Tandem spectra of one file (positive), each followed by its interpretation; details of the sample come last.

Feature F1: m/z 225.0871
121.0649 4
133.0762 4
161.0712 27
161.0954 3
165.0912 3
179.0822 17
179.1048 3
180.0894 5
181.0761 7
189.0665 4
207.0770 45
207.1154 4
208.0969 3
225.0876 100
C10H13N2O4+; most likely C10H12N2O4 as [M+H]+. No structure assigned. Observed at 3.2 min.
Peaks:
121.0649 C8H9O+
133.0762 C8H9N2+
161.0712 C9H9N2O+
179.0822 C9H11N2O2+
180.0894 C9H12N2O2+•
189.0665 C10H9N2O2+
207.0770 C10H11N2O3+
225.0876 C10H13N2O4+ (precursor)

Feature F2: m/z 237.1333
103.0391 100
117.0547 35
C10H21O6+; most likely C10H20O6 as [M+H]+. No structure assigned. Observed at 3.5 min.
Peaks:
103.0391 C4H7O3+
117.0547 C5H9O3+

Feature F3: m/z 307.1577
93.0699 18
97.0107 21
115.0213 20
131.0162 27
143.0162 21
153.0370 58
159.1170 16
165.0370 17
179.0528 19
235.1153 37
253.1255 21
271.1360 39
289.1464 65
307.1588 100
Precursor ion composition C14H27O5S+; no structure assigned. Observed at 5.2 min.
Peaks:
93.0699 C7H9+
97.0107 C5H5S+
115.0213 C5H7OS+
131.0162 C5H7O2S+
143.0162 C6H7O2S+
153.0370 C8H9OS+
159.1170 C12H15+
165.0370 C9H9OS+
235.1153 C14H19OS+
253.1255 C14H21O2S+
271.1360 C14H23O3S+
289.1464 C14H25O4S+
307.1588 C14H27O5S+ (precursor)

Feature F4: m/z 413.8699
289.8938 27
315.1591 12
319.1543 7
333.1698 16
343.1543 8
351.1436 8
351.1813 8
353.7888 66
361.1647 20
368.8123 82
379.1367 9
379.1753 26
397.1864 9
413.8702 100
Ion formula C11H15Br3NO+; adduct and structure open. Likely class: Benzene and substituted derivatives. Observed at 6.2 min.
Peaks:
289.8938 C9H8Br2O+•
353.7888 C8H5Br3O+•
368.8123 C9H8Br3O+
413.8702 C11H15Br3NO+ (precursor)

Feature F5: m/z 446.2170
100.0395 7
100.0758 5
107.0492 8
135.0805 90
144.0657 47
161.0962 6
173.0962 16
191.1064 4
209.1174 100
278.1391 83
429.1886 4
Ion formula C24H32NO7+; adduct and structure open. Likely class: Benzene and substituted derivatives. Observed at 7.3 min.
Peaks:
100.0395 C4H6NO2+
100.0758 C5H10NO+
107.0492 C7H7O+
135.0805 C9H11O+
144.0657 C6H10NO3+
161.0962 C11H13O+
173.0962 C12H13O+
191.1064 C12H15O2+
209.1174 C12H17O3+
278.1391 C15H20NO4+

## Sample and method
Source given for the study: environmental samples
Instrument: Q Exactive
Study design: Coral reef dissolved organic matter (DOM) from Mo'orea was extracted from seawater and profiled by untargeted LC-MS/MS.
Method: Q Exactive LC-MS/MS, PPL extract
Setting: coral reef, Mo'orea
Material: seawater DOM (PPL extract)
Project: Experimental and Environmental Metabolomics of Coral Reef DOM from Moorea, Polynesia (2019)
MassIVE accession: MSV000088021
